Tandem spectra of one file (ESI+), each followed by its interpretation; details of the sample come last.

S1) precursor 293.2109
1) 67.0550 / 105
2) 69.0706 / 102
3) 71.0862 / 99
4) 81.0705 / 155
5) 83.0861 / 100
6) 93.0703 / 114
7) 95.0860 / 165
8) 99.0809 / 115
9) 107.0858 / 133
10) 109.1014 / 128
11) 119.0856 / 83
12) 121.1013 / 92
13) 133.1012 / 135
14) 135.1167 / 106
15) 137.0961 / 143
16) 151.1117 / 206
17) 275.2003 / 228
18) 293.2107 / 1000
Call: Composition C18H29O3+; not identified further. Eluted at 5.8 min.
Peaks: 67.0550 = C5H7+ | 69.0706 = C5H9+ | 71.0862 = C5H11+ | 81.0705 = C6H9+ | 83.0861 = C6H11+ | 93.0703 = C7H9+ | 95.0860 = C7H11+ | 99.0809 = C6H11O+ | 107.0858 = C8H11+ | 109.1014 = C8H13+ | 119.0856 = C9H11+ | 121.1013 = C9H13+ | 133.1012 = C10H13+ | 135.1167 = C10H15+ | 137.0961 = C9H13O+ | 151.1117 = C10H15O+ | 275.2003 = C18H27O2+ | 293.2107 = C18H29O3+ precursor

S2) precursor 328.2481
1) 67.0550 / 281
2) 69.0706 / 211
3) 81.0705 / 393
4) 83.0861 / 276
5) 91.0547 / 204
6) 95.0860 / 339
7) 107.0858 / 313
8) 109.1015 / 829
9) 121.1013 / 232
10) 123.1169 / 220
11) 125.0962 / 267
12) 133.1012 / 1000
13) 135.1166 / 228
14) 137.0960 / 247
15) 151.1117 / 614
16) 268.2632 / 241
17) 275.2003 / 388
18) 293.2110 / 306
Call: Composition C18H34NO4+; not identified further. Eluted at 5.9 min.
Peaks: 67.0550 = C5H7+ | 69.0706 = C5H9+ | 81.0705 = C6H9+ | 83.0861 = C6H11+ | 91.0547 = C7H7+ | 95.0860 = C7H11+ | 107.0858 = C8H11+ | 109.1015 = C8H13+ | 121.1013 = C9H13+ | 123.1169 = C9H15+ | 125.0962 = C8H13O+ | 133.1012 = C10H13+ | 135.1166 = C10H15+ | 137.0960 = C9H13O+ | 151.1117 = C10H15O+ | 275.2003 = C18H27O2+ | 293.2110 = C18H29O3+

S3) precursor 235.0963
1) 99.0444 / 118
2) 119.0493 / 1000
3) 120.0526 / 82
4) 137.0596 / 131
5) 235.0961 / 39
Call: Composition C13H15O4+; not identified further. Eluted at 6.3 min.
Peaks: 99.0444 = C5H7O2+ | 119.0493 = C8H7O+ | 137.0596 = C8H9O2+ | 235.0961 = C13H15O4+ precursor

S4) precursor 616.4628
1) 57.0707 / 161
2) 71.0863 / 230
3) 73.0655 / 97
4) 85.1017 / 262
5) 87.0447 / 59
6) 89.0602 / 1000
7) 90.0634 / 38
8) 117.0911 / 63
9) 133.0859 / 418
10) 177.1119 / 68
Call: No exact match. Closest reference: Polidocanol, CCCCCCCCCCCCOCCOCCOCCOCCOCCOCCOCCOCCOCCO ([M+NH4]+ 600.4681), shifted by +15.9949 (+O). So [M+NH4]+ of C30H62O11. Most simply an extra oxygen (hydroxylated or oxidized form), position undetermined. The link is tentative. Eluted at 6.3 min.
Peaks: 57.0707 = C4H9+ | 71.0863 = C5H11+ | 73.0655 = C4H9O+ | 85.1017 = C6H13+ | 87.0447 = C4H7O2+ | 89.0602 = C4H9O2+ | 117.0911 = C6H13O2+ | 133.0859 = C6H13O3+ | 177.1119 = C8H17O4+

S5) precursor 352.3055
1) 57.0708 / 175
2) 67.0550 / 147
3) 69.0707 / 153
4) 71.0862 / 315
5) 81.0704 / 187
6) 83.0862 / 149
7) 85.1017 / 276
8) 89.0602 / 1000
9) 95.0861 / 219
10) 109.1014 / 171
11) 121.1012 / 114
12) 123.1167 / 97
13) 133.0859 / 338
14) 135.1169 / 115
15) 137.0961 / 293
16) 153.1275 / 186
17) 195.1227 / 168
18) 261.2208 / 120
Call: C18H42NO5+; most likely C18H38O5 as [M+NH4]+. No structure assigned. Class: Organooxygen compounds. Eluted at 6.4 min.
Peaks: 57.0708 = C4H9+ | 67.0550 = C5H7+ | 69.0707 = C5H9+ | 71.0862 = C5H11+ | 81.0704 = C6H9+ | 83.0862 = C6H11+ | 85.1017 = C6H13+ | 95.0861 = C7H11+ | 109.1014 = C8H13+ | 121.1012 = C9H13+ | 123.1167 = C9H15+ | 135.1169 = C10H15+ | 137.0961 = C9H13O+ | 153.1275 = C10H17O+ | 195.1227 = C8H19O5+
Possible structures for C18H38O5 [M+NH4]+ (probability): 2-[2-[2-(2-decoxyethoxy)ethoxy]ethoxy]ethanol, CCCCCCCCCCOCCOCCOCCOCCO (0.28) | 2-[2-[2-[2-(3-methylnonoxy)ethoxy]ethoxy]ethoxy]ethanol, CCCCCCC(C)CCOCCOCCOCCOCCO (0.04) | 2-[2-[2-(2-decan-2-yloxyethoxy)ethoxy]ethoxy]ethanol, CCCCCCCCC(C)OCCOCCOCCOCCO (0.04) | not listed (0.64)

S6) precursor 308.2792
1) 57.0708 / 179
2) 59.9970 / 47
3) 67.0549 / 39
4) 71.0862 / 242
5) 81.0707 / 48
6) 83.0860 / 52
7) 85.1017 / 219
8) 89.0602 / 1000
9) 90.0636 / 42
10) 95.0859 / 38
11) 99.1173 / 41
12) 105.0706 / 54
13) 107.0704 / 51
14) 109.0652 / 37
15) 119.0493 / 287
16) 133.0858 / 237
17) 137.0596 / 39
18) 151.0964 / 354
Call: C16H38NO4+; most likely C16H34O4 as [M+NH4]+. No structure assigned. Class: Organooxygen compounds. Eluted at 6.3 min.
Peaks: 57.0708 = C4H9+ | 71.0862 = C5H11+ | 81.0707 = C6H9+ | 83.0860 = C6H11+ | 85.1017 = C6H13+ | 99.1173 = C7H15+ | 105.0706 = C8H9+ | 107.0704 = C4H11O3+ | 151.0964 = C6H15O4+
Possible structures for C16H34O4 [M+NH4]+ (probability): 2-[2-(2-decoxyethoxy)ethoxy]ethanol, CCCCCCCCCCOCCOCCOCCO (0.49) | 2-[2-[2-(8-methylnonoxy)ethoxy]ethoxy]ethanol, CC(C)CCCCCCCOCCOCCOCCO (0.14) | 2-[2-[2-(3-methylnonoxy)ethoxy]ethoxy]ethanol, CCCCCCC(C)CCOCCOCCOCCO (0.06) | 2-[2-[2-(7-methylnonoxy)ethoxy]ethoxy]ethanol, CCC(C)CCCCCCOCCOCCOCCO (0.04) | not listed (0.27)

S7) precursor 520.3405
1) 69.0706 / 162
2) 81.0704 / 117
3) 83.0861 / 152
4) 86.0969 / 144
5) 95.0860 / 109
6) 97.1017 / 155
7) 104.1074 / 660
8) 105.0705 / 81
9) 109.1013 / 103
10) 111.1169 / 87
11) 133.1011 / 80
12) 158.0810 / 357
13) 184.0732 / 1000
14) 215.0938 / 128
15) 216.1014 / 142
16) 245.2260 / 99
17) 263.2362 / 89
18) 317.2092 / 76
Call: lysophosphatidylcholine; LPC 18:2; C26H50NO7P; [M+H]+. Eluted at 6.0 min.
Peaks: 69.0706 = C5H9+ | 81.0704 = C6H9+ | 83.0861 = C6H11+ | 86.0969 = C5H12N+ | 95.0860 = C7H11+ | 97.1017 = C7H13+ | 104.1074 = C5H14NO+ | 105.0705 = C8H9+ | 109.1013 = C8H13+ | 111.1169 = C8H15+ | 133.1011 = C10H13+ | 158.0810 = C7H12NO3+ | 184.0732 = C5H15NO4P+ | 215.0938 = C13H13NO2+• | 216.1014 = C13H14NO2+ | 245.2260 = C18H29+

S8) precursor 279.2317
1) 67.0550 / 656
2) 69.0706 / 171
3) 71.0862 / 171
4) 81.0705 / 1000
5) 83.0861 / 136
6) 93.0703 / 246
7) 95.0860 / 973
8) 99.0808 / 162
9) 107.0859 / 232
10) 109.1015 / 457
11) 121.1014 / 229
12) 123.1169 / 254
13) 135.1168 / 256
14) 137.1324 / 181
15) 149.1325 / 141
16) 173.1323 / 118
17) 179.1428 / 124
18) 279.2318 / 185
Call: Composition C18H31O2+; not identified further. Class: Fatty Acyls. Eluted at 6.2 min.
Peaks: 67.0550 = C5H7+ | 69.0706 = C5H9+ | 71.0862 = C5H11+ | 81.0705 = C6H9+ | 83.0861 = C6H11+ | 93.0703 = C7H9+ | 95.0860 = C7H11+ | 99.0808 = C6H11O+ | 107.0859 = C8H11+ | 109.1015 = C8H13+ | 121.1014 = C9H13+ | 123.1169 = C9H15+ | 135.1168 = C10H15+ | 137.1324 = C10H17+ | 149.1325 = C11H17+ | 179.1428 = C12H19O+ | 279.2318 = C18H31O2+ precursor

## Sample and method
The study covers: Alternaria sp. CIGOM4, Penicillium echinulatum CONTIG4, Biatriospora sp. CIGOM2, Penicillium sp. CIGOM10
MS platform: Q Exactive Plus
This injection: extract: methanol-chloroform 1:1, defatted with hexane; material: fungal solid rice culture extract
Dataset: SELECTED DEEP SEA SEDIMENT FUNGI CIGOM 20211012
Keywords: marine fungi, deep-sea sediments, metabolomics
